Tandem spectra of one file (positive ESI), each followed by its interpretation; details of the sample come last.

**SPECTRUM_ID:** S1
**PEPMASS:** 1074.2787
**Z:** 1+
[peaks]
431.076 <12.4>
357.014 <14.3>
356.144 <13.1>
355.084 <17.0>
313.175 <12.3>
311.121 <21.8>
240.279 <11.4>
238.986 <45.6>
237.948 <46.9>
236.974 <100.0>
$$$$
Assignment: No confident match or formula. RT = 65.5 min

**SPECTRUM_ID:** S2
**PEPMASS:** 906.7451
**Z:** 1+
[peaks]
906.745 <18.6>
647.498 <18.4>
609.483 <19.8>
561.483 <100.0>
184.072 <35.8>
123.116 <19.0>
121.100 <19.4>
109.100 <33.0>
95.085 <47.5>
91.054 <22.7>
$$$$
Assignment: Level 3: TG 55:8 | C58H96O6 | [M+NH4]+. RT = 68.6 min.
Assigned peaks: 906.745 C58H100NO6+ precursor | 647.498 C43H67O4+ | 609.483 C40H65O4+ | 561.483 C36H65O4+ | 123.116 C9H15+ | 121.100 C9H13+ | 109.100 C8H13+ | 95.085 C7H11+ | 91.054 C7H7+

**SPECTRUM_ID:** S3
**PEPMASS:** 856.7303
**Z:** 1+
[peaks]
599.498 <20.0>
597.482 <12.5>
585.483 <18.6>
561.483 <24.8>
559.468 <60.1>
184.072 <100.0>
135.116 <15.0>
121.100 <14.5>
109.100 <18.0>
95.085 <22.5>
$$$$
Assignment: [M+NH4]+ of TG 51:5, C54H94O6 (rule-based lipid annotation). RT = 68.2 min.
Assigned peaks: 599.498 C39H67O4+ | 597.482 C39H65O4+ | 585.483 C38H65O4+ | 561.483 C36H65O4+ | 559.468 C36H63O4+ | 135.116 C10H15+ | 121.100 C9H13+ | 109.100 C8H13+ | 95.085 C7H11+

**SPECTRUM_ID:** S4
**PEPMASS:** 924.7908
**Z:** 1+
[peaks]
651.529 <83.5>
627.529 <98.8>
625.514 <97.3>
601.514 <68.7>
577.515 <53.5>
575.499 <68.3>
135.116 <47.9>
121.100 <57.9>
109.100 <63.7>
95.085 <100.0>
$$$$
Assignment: [M+NH4]+ of TG 56:6, C59H102O6 (rule-based lipid annotation). RT = 69.8 min.
Assigned peaks: 651.529 C43H71O4+ | 627.529 C41H71O4+ | 625.514 C41H69O4+ | 601.514 C39H69O4+ | 577.515 C37H69O4+ | 575.499 C37H67O4+ | 135.116 C10H15+ | 121.100 C9H13+ | 109.100 C8H13+ | 95.085 C7H11+

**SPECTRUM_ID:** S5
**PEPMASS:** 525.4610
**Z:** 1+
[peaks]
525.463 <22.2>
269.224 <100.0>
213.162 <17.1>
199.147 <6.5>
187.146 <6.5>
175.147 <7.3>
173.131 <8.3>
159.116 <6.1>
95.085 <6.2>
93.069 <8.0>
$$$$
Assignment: Composition C36H61O2+; not identified further. Likely class: Prenol lipids. (p = 1.00). RT = 65.6 min.
Assigned peaks: 525.463 C36H61O2+ precursor | 269.224 C20H29+ | 213.162 C16H21+ | 199.147 C15H19+ | 187.146 C14H19+ | 175.147 C13H19+ | 173.131 C13H17+ | 159.116 C12H15+ | 95.085 C7H11+ | 93.069 C7H9+

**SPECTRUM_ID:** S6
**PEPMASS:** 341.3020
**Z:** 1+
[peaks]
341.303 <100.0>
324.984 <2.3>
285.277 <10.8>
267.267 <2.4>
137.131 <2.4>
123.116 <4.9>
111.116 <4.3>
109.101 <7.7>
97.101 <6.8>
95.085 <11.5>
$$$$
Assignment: Composition C21H41O3+; not identified further. Likely class: Glycerolipids. (p = 1.00). RT = 63.0 min.
Assigned peaks: 341.303 C21H41O3+ precursor | 285.277 C18H37O2+ (C3H4O lost) | 267.267 C18H35O+ (C3H6O2 lost) | 137.131 C10H17+ | 123.116 C9H15+ | 111.116 C8H15+ | 109.101 C8H13+ | 97.101 C7H13+ | 95.085 C7H11+

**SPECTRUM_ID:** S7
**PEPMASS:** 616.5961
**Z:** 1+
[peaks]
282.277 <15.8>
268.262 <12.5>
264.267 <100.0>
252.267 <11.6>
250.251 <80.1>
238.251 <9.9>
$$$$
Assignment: Level 3: Cer 41:2;O2 | C41H79NO3 | [M+H-H2O]+. Only the total of carbons and double bonds is known. RT = 62.2 min.
Assigned peaks: 282.277 C18H36NO+ | 268.262 C17H34NO+ | 264.267 C18H34N+ | 252.267 C17H34N+ | 250.251 C17H32N+ | 238.251 C16H32N+

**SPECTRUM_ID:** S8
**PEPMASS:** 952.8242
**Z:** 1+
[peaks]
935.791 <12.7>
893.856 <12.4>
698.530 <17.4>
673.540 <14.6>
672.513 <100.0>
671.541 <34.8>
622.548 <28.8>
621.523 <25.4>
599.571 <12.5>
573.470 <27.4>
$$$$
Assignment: Composition C61H110NO6+; not identified further. Likely class: Glycerolipids. (p = 0.94). RT = 68.6 min.
Assigned peaks: 698.530 C43H72NO6+ | 672.513 C41H70NO6+ | 599.571 C41H75O2+ | 573.470 C36H63NO4+•

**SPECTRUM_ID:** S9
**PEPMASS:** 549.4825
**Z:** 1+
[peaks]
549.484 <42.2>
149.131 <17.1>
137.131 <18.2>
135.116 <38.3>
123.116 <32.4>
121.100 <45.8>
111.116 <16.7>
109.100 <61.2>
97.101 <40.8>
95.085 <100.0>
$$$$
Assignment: Composition C35H65O4+; not identified further. Likely class: Glycerolipids. (p = 0.99). RT = 69.1 min.
Assigned peaks: 549.484 C35H65O4+ precursor | 149.131 C11H17+ | 137.131 C10H17+ | 135.116 C10H15+ | 123.116 C9H15+ | 121.100 C9H13+ | 111.116 C8H15+ | 109.100 C8H13+ | 97.101 C7H13+ | 95.085 C7H11+

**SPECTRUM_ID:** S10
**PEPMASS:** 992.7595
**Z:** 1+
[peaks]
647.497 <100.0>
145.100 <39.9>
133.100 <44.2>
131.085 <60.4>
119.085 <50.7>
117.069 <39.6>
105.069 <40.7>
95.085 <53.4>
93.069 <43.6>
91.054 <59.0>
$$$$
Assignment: [M+NH4]+ of TG 62:14, C65H98O6 (rule-based lipid annotation). Sum composition; the individual chains are not resolved. RT = 67.6 min.
Assigned peaks: 647.497 C43H67O4+ | 145.100 C11H13+ | 133.100 C10H13+ | 131.085 C10H11+ | 119.085 C9H11+ | 117.069 C9H9+ | 105.069 C8H9+ | 95.085 C7H11+ | 93.069 C7H9+ | 91.054 C7H7+

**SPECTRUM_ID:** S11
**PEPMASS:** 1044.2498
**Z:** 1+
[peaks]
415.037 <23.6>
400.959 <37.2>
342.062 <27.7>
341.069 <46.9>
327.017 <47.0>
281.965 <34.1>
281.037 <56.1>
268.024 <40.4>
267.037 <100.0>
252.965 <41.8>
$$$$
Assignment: No annotation. RT = 66.7 min

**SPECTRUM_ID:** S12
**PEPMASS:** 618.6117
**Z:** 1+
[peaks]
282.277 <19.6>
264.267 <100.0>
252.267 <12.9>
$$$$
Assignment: ceramide; Cer 18:1;O2/23:0; C41H81NO3; [M+H-H2O]+. RT = 64.2 min.
Assigned peaks: 282.277 C18H36NO+ | 264.267 C18H34N+ | 252.267 C17H34N+

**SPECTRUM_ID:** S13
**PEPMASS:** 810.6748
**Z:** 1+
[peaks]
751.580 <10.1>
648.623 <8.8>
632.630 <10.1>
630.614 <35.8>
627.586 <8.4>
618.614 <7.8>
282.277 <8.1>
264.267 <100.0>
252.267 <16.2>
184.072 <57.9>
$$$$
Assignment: hexosylceramide; HexCer 18:1;O2/24:1; C48H91NO8; [M+H]+. RT = 62.3 min.
Assigned peaks: 648.623 C42H82NO3+ | 632.630 C42H82NO2+ | 630.614 C42H80NO2+ | 627.586 C39H79O5+ | 618.614 C41H80NO2+ | 282.277 C18H36NO+ | 264.267 C18H34N+ | 252.267 C17H34N+

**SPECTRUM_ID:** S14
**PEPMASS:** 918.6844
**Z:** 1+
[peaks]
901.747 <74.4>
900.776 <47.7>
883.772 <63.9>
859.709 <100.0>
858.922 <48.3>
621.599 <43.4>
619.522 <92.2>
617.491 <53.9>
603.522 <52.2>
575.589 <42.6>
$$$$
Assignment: No annotation. RT = 66.7 min

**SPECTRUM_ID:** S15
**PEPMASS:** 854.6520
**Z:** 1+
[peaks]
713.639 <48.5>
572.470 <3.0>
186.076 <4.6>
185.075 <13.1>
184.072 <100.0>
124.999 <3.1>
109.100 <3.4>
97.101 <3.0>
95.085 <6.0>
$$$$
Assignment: Formula only (level 4): ion C49H93NO8P+; adduct uncertain. RT = 65.3 min.
Assigned peaks: 713.639 C47H85O4+ | 184.072 C5H15NO4P+ | 95.085 C7H11+

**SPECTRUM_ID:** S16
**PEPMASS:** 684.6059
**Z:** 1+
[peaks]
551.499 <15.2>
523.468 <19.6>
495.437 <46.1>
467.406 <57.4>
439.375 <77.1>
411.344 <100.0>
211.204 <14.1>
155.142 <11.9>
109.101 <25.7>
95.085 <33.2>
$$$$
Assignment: triacylglycerol; TG 38:0; C41H78O6; [M+NH4]+. RT = 65.4 min.
Assigned peaks: 551.499 C35H67O4+ | 523.468 C33H63O4+ | 495.437 C31H59O4+ | 467.406 C29H55O4+ | 439.375 C27H51O4+ | 411.344 C25H47O4+ | 211.204 C14H27O+ | 155.142 C10H19O+ | 109.101 C8H13+ | 95.085 C7H11+

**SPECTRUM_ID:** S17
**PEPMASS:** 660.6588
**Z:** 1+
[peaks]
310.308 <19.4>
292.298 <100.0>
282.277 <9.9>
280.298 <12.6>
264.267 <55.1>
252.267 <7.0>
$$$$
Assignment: ceramide; Cer 44:1;O2; C44H87NO3; [M+H-H2O]+. RT = 66.5 min.
Assigned peaks: 310.308 C20H40NO+ | 292.298 C20H38N+ | 282.277 C18H36NO+ | 280.298 C19H38N+ | 264.267 C18H34N+ | 252.267 C17H34N+

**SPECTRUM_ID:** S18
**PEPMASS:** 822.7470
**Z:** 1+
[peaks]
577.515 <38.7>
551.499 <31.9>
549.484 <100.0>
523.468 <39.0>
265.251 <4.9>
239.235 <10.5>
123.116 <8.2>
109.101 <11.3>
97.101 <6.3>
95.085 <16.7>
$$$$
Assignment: [M+NH4]+ of TG 48:1, C51H96O6 (rule-based lipid annotation). Sum composition; the individual chains are not resolved. RT = 70.0 min.
Assigned peaks: 577.515 C37H69O4+ | 551.499 C35H67O4+ | 549.484 C35H65O4+ | 523.468 C33H63O4+ | 265.251 C18H33O+ | 239.235 C16H31O+ | 123.116 C9H15+ | 109.101 C8H13+ | 97.101 C7H13+ | 95.085 C7H11+

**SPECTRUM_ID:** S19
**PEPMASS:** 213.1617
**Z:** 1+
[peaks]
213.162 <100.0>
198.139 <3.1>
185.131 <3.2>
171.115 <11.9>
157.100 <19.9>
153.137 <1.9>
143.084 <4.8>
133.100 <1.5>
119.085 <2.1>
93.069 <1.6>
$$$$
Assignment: Composition C16H21+; not identified further. (p = 1.00). RT = 65.5 min.
Assigned peaks: 213.162 C16H21+ precursor | 198.139 C15H18+• | 185.131 C14H17+ (C2H4 lost) | 171.115 C13H15+ (C3H6 lost) | 157.100 C12H13+ (C4H8 lost) | 143.084 C11H11+ (C5H10 lost) | 133.100 C10H13+ (C6H8 lost) | 119.085 C9H11+ (C7H10 lost) | 93.069 C7H9+

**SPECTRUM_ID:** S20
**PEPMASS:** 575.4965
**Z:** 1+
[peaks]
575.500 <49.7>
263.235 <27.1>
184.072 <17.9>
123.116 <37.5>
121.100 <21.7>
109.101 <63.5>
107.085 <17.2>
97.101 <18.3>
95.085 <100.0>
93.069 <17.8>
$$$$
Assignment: Ion C37H67O4+, likely [M+H-H2O]+ of C37H68O5; structure open. Likely class: Glycerolipids. (p = 0.94). RT = 64.6 min.
Assigned peaks: 575.500 C37H67O4+ precursor | 263.235 C18H31O+ | 184.072 C9H12O4+• | 123.116 C9H15+ | 121.100 C9H13+ | 109.101 C8H13+ | 107.085 C8H11+ | 97.101 C7H13+ | 95.085 C7H11+ | 93.069 C7H9+

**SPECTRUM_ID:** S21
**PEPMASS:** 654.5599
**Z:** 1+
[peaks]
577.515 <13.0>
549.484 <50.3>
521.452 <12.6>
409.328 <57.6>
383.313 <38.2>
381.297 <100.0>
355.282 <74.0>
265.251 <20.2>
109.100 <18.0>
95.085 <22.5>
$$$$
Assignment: Level 3: TG 36:1 | C39H72O6 | [M+NH4]+. RT = 62.4 min.
Assigned peaks: 577.515 C37H69O4+ (C2H7NO2 lost) | 549.484 C35H65O4+ | 521.452 C33H61O4+ | 409.328 C25H45O4+ | 383.313 C23H43O4+ | 381.297 C23H41O4+ | 355.282 C21H39O4+ | 265.251 C18H33O+ | 109.100 C8H13+ | 95.085 C7H11+

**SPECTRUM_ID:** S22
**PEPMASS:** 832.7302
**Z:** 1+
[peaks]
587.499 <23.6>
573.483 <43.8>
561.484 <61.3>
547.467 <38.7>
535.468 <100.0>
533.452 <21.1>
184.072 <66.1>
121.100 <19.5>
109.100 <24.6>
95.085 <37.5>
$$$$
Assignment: Lipid: TG 49:3 (C52H94O6, [M+NH4]+). RT = 68.8 min.
Assigned peaks: 587.499 C38H67O4+ | 573.483 C37H65O4+ | 561.484 C36H65O4+ | 547.467 C35H63O4+ | 535.468 C34H63O4+ | 533.452 C34H61O4+ | 121.100 C9H13+ | 109.100 C8H13+ | 95.085 C7H11+

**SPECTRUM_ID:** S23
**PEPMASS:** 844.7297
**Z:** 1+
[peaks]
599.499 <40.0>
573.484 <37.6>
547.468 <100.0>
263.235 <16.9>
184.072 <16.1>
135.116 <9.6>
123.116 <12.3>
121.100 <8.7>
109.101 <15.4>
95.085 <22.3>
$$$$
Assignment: triacylglycerol; TG 50:4; C53H94O6; [M+NH4]+. Only the total of carbons and double bonds is known. RT = 68.5 min.
Assigned peaks: 599.499 C39H67O4+ | 573.484 C37H65O4+ | 547.468 C35H63O4+ | 263.235 C18H31O+ | 135.116 C10H15+ | 123.116 C9H15+ | 121.100 C9H13+ | 109.101 C8H13+ | 95.085 C7H11+

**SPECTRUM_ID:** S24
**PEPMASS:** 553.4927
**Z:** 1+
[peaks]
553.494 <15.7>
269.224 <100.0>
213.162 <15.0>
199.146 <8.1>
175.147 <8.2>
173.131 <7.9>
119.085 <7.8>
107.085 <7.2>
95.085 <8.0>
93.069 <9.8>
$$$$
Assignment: Composition C38H65O2+; not identified further. (p = 0.94). RT = 67.4 min.
Assigned peaks: 553.494 C38H65O2+ precursor | 269.224 C20H29+ | 213.162 C16H21+ | 199.146 C15H19+ | 175.147 C13H19+ | 173.131 C13H17+ | 119.085 C9H11+ | 107.085 C8H11+ | 95.085 C7H11+ | 93.069 C7H9+

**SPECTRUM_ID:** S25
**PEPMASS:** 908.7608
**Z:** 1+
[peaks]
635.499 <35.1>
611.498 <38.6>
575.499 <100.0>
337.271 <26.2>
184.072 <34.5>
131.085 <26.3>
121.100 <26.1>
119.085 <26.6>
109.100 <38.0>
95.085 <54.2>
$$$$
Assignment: triacylglycerol; TG 55:7; C58H98O6; [M+NH4]+. RT = 68.9 min.
Assigned peaks: 635.499 C42H67O4+ | 611.498 C40H67O4+ | 575.499 C37H67O4+ | 337.271 C21H37O3+ | 131.085 C10H11+ | 121.100 C9H13+ | 119.085 C9H11+ | 109.100 C8H13+ | 95.085 C7H11+

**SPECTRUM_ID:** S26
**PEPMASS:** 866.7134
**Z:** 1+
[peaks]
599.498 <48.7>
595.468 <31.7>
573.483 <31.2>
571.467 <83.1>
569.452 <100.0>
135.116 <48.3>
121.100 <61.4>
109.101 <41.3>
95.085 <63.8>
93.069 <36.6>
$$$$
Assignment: Level 3: TG 52:7 | C55H92O6 | [M+NH4]+. RT = 67.2 min.
Assigned peaks: 599.498 C39H67O4+ | 595.468 C39H63O4+ | 573.483 C37H65O4+ | 571.467 C37H63O4+ | 569.452 C37H61O4+ | 135.116 C10H15+ | 121.100 C9H13+ | 109.101 C8H13+ | 95.085 C7H11+ | 93.069 C7H9+

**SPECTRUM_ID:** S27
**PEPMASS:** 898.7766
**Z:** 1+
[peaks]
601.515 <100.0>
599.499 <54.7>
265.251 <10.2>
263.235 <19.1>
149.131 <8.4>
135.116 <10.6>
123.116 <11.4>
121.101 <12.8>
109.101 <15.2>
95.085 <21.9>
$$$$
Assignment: Lipid: TG 54:5 (C57H100O6, [M+NH4]+). Sum composition; the individual chains are not resolved. RT = 69.5 min.
Assigned peaks: 601.515 C39H69O4+ | 599.499 C39H67O4+ | 265.251 C18H33O+ | 263.235 C18H31O+ | 149.131 C11H17+ | 135.116 C10H15+ | 123.116 C9H15+ | 121.101 C9H13+ | 109.101 C8H13+ | 95.085 C7H11+

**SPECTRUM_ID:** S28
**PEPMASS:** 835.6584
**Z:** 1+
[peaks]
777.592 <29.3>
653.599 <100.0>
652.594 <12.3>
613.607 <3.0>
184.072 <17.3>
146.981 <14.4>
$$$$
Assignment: Lipid SM 42:2;O2 (C47H93N2O6P, [M+Na]+); chains and positions are not fixed. (p = 0.98). RT = 62.6 min.
Assigned peaks: 652.594 C42H79NNaO2+ | 146.981 C2H5NaO4P+

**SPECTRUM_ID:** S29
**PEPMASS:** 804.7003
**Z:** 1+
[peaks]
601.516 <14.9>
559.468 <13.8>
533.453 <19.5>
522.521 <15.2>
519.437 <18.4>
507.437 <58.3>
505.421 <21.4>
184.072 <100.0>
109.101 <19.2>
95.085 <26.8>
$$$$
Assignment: Level 3: TG 47:3 | C50H90O6 | [M+NH4]+. RT = 67.9 min.
Assigned peaks: 601.516 C39H69O4+ | 559.468 C36H63O4+ | 533.453 C34H61O4+ | 522.521 C34H68NO2+ | 519.437 C33H59O4+ | 507.437 C32H59O4+ | 505.421 C32H57O4+ | 109.101 C8H13+ | 95.085 C7H11+

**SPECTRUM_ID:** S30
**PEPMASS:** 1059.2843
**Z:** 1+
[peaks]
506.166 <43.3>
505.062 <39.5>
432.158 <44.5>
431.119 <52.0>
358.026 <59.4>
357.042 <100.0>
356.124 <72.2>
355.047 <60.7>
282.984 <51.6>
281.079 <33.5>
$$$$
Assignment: Unassigned. RT = 67.5 min

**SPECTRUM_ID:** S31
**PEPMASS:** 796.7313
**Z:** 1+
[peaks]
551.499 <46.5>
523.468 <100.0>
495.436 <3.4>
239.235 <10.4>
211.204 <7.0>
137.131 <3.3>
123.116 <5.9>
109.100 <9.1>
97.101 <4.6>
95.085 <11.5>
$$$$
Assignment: triacylglycerol; TG 46:0; C49H94O6; [M+NH4]+. RT = 69.9 min.
Assigned peaks: 551.499 C35H67O4+ | 523.468 C33H63O4+ | 239.235 C16H31O+ | 211.204 C14H27O+ | 123.116 C9H15+ | 109.100 C8H13+ | 97.101 C7H13+ | 95.085 C7H11+

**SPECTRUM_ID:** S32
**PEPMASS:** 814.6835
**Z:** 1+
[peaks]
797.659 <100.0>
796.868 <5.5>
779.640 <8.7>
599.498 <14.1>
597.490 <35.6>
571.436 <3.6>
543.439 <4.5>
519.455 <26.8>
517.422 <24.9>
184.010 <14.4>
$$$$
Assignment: Level 3: TG 48:5 | C51H88O6 | [M+NH4]+. RT = 66.7 min.
Assigned peaks: 797.659 C51H89O6+ (NH3 lost) | 599.498 C39H67O4+ | 517.422 C33H57O4+

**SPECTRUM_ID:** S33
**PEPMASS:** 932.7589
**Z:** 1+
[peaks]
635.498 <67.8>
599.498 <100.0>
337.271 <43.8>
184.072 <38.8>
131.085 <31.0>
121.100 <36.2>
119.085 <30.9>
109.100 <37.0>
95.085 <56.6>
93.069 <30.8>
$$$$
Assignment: Lipid: TG 57:9 (C60H98O6, [M+NH4]+). RT = 68.2 min.
Assigned peaks: 635.498 C42H67O4+ | 599.498 C39H67O4+ | 337.271 C21H37O3+ | 131.085 C10H11+ | 121.100 C9H13+ | 119.085 C9H11+ | 109.100 C8H13+ | 95.085 C7H11+ | 93.069 C7H9+

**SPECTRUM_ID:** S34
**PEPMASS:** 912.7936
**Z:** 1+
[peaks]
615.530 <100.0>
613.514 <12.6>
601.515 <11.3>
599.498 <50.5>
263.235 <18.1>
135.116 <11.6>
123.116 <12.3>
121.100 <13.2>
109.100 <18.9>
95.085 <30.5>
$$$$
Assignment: Lipid: TG 55:5 (C58H102O6, [M+NH4]+). RT = 69.8 min.
Assigned peaks: 615.530 C40H71O4+ | 613.514 C40H69O4+ | 601.515 C39H69O4+ | 599.498 C39H67O4+ | 263.235 C18H31O+ | 135.116 C10H15+ | 123.116 C9H15+ | 121.100 C9H13+ | 109.100 C8H13+ | 95.085 C7H11+

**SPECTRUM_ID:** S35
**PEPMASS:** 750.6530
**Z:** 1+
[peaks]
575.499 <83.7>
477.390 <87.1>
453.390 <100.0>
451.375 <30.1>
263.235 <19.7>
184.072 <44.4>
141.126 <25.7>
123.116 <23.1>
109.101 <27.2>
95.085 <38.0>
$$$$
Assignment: Level 3: TG 43:2 | C46H84O6 | [M+NH4]+. Sum composition; the individual chains are not resolved. RT = 66.6 min.
Assigned peaks: 575.499 C37H67O4+ | 477.390 C30H53O4+ | 453.390 C28H53O4+ | 451.375 C28H51O4+ | 263.235 C18H31O+ | 141.126 C9H17O+ | 123.116 C9H15+ | 109.101 C8H13+ | 95.085 C7H11+

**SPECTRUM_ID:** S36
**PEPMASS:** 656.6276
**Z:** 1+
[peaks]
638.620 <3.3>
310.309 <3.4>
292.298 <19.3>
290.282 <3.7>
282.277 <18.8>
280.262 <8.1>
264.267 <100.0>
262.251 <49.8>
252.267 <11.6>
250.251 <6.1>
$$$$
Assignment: [M+H-H2O]+ of Cer 44:3;O2, C44H83NO3 (rule-based lipid annotation). RT = 63.6 min.
Assigned peaks: 292.298 C20H38N+ | 282.277 C18H36NO+ | 280.262 C18H34NO+ | 264.267 C18H34N+ | 262.251 C18H32N+ | 252.267 C17H34N+ | 250.251 C17H32N+

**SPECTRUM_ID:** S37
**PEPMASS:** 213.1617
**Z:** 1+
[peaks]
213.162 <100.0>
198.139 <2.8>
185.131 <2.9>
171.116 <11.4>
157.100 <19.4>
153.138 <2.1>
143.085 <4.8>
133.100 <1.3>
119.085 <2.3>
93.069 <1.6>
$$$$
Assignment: Composition C16H21+; not identified further. (p = 1.00). RT = 67.3 min.
Assigned peaks: 213.162 C16H21+ precursor | 198.139 C15H18+• | 185.131 C14H17+ (C2H4 lost) | 171.116 C13H15+ (C3H6 lost) | 157.100 C12H13+ (C4H8 lost) | 143.085 C11H11+ (C5H10 lost) | 133.100 C10H13+ (C6H8 lost) | 119.085 C9H11+ (C7H10 lost) | 93.069 C7H9+

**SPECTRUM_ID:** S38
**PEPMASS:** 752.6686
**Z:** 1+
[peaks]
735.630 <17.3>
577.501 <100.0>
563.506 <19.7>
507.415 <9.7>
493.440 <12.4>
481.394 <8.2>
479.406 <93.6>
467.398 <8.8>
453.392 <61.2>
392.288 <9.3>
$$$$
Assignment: Composition C46H90NO6+; not identified further. Likely class: Glycerolipids. (p = 0.98). RT = 67.6 min.
Assigned peaks: 577.501 C36H67NO4+• | 479.406 C30H55O4+ | 453.392 C28H53O4+

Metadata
Organism: Mus musculus
Study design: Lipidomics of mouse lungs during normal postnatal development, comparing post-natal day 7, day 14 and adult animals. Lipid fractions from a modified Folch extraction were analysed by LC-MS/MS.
This injection: strain: C57BL/6J; material: lung; method: LC-MS/MS lipidomics, HSS T3 column, Velos Orbitrap, positive mode
Dataset: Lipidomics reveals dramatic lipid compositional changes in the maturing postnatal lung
